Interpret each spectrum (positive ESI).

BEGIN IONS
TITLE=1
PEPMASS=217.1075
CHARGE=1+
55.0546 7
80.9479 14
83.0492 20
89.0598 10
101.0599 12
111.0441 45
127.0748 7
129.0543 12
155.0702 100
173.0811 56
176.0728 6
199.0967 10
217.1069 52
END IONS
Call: Likely formula C10H16O5 ([M+H]+, ion C10H17O5+). Estimated probability 0.79. RT 2.4 min.
Possible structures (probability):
- Lactone G (AA-DEG), O=C1CCCCC(=O)OCCOCCO1 as [M+H]+: 30%
- bis(2-hydroxyethyl) hexanedioate, O=C(CCCCC(=O)OCCO)OCCO as [M+H-H2O]+: 17%
- other: 53%
Peaks:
- 55.0546 C4H7+
- 83.0492 C5H7O+
- 89.0598 C4H9O2+
- 101.0599 C5H9O2+
- 111.0441 C6H7O2+
- 127.0748 C7H11O2+ loss of C3H6O3
- 129.0543 C6H9O3+ loss of C4H8O2
- 155.0702 C8H11O3+ loss of C2H6O2
- 173.0811 C8H13O4+ loss of C2H4O
- 199.0967 C10H15O4+ loss of H2O
- 217.1069 precursor

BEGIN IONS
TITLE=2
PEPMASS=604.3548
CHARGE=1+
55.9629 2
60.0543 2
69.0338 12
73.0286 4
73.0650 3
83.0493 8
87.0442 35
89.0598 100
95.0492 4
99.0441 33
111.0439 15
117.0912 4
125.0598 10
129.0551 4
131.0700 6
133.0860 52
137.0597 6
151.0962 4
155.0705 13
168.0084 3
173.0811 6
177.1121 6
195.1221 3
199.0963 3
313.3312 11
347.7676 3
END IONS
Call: Likely formula C26H50O14 ([M+NH4]+, ion C26H54NO14+). Estimated probability 0.94. RT 2.6 min.
Peaks:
- 69.0338 C4H5O+
- 73.0286 C3H5O2+
- 83.0493 C5H7O+
- 87.0442 C4H7O2+
- 89.0598 C4H9O2+
- 99.0441 C5H7O2+
- 111.0439 C6H7O2+
- 125.0598 C7H9O2+
- 129.0551 C6H9O3+
- 131.0700 C6H11O3+
- 133.0860 C6H13O3+
- 137.0597 C8H9O2+
- 151.0962 C6H15O4+
- 155.0705 C8H11O3+
- 173.0811 C8H13O4+
- 177.1121 C8H17O4+

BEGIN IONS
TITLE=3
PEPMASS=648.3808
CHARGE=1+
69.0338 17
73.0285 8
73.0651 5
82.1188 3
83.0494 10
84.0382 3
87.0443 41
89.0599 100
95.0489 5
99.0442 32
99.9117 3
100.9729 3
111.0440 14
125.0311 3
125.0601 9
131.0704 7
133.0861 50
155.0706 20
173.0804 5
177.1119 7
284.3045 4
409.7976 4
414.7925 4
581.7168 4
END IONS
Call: Likely formula C28H54O15 ([M+NH4]+, ion C28H58NO15+). Estimated probability 0.93. RT 2.6 min.
Possible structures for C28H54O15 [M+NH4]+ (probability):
- OCCOCCOCCOCCOCCOCCOC1COC2C(OCCOCCOCCOCCOCCO)COC12 (in silico): 14%
- other: 86%
Peaks:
- 69.0338 C4H5O+
- 73.0285 C3H5O2+
- 73.0651 C4H9O+
- 83.0494 C5H7O+
- 87.0443 C4H7O2+
- 89.0599 C4H9O2+
- 95.0489 C6H7O+
- 99.0442 C5H7O2+
- 111.0440 C6H7O2+
- 125.0601 C7H9O2+
- 131.0704 C6H11O3+
- 133.0861 C6H13O3+
- 155.0706 C8H11O3+
- 173.0804 C8H13O4+
- 177.1119 C8H17O4+

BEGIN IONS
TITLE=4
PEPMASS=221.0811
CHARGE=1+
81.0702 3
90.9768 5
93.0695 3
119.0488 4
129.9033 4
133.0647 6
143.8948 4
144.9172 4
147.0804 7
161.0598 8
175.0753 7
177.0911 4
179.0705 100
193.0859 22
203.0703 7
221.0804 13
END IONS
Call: The ion is C12H13O4+. Estimated probability 1.00. RT 2.6 min.
Peaks:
- 133.0647 C9H9O+ loss of C3H4O3
- 147.0804 C10H11O+ loss of C2H2O3
- 161.0598 C10H9O2+ loss of C2H4O2
- 175.0753 C11H11O2+ loss of CH2O2
- 177.0911 C11H13O2+ loss of CO2
- 179.0705 C10H11O3+ loss of C2H2O
- 193.0859 C11H13O3+ loss of CO
- 203.0703 C12H11O3+ loss of H2O
- 221.0804 precursor

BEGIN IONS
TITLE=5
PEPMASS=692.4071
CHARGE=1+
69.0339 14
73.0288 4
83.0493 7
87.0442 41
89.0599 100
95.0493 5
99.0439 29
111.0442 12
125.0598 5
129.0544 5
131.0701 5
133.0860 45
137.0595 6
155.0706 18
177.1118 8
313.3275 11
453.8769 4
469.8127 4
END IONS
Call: Likely formula C30H58O16 ([M+NH4]+, ion C30H62NO16+). Estimated probability 0.94. RT 2.7 min.
Possible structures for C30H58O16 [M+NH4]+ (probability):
- OCCOCCOCCOCCOCCOCCOC1COC2C(OCCOCCOCCOCCOCCOCCO)COC12 (in silico): 13%
- O=C(O)CCCCC(=O)OCCOCCOCCOCCOCCOCCOCCOCCOCCOCCOCCOCCO: 5%
- O=C(CCCCC(=O)OCCOCCOCCOCCOCCOCCO)OCCOCCOCCOCCOCCOCCO (in silico): 3%
- other: 79%
Peaks:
- 69.0339 C4H5O+
- 73.0288 C3H5O2+
- 83.0493 C5H7O+
- 87.0442 C4H7O2+
- 89.0599 C4H9O2+
- 95.0493 C6H7O+
- 99.0439 C5H7O2+
- 111.0442 C6H7O2+
- 125.0598 C7H9O2+
- 129.0544 C6H9O3+
- 131.0701 C6H11O3+
- 133.0860 C6H13O3+
- 137.0595 C8H9O2+
- 155.0706 C8H11O3+
- 177.1118 C8H17O4+

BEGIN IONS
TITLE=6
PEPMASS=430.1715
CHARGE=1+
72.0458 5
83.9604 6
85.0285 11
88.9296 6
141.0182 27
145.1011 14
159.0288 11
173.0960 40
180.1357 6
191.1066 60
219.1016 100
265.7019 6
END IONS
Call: The ion is C19H28NO10+. Estimated probability 1.00. RT 2.8 min.
Peaks:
- 85.0285 C4H5O2+
- 141.0182 C6H5O4+
- 145.1011 C11H13+
- 159.0288 C6H7O5+
- 173.0960 C12H13O+
- 191.1066 C12H15O2+
- 219.1016 C13H15O3+

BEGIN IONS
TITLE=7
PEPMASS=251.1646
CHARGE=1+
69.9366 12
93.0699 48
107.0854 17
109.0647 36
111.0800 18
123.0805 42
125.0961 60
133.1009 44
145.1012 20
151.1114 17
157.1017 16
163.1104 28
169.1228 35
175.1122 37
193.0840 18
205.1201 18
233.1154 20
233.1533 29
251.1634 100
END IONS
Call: The ion is C15H23O3+. Estimated probability 1.00. RT 2.8 min.
Peaks:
- 93.0699 C7H9+
- 107.0854 C8H11+
- 109.0647 C7H9O+
- 111.0800 C7H11O+
- 123.0805 C8H11O+
- 125.0961 C8H13O+
- 133.1009 C10H13+
- 145.1012 C11H13+
- 151.1114 C10H15O+
- 157.1017 C12H13+ loss of C3H10O3
- 169.1228 C10H17O2+ loss of C5H6O
- 175.1122 C12H15O+ loss of C3H8O2
- 233.1533 C15H21O2+ loss of H2O
- 251.1634 precursor

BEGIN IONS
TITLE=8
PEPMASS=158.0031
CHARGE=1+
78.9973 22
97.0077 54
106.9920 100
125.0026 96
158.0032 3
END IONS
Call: Unassigned. RT 2.8 min.

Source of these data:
Organism or sample type: Homo sapiens
Acquired on: Q Exactive
Material: plasma
Clinical group: osteoarthritis
Data set: 05122022 Osteoarthritis plasma
MassIVE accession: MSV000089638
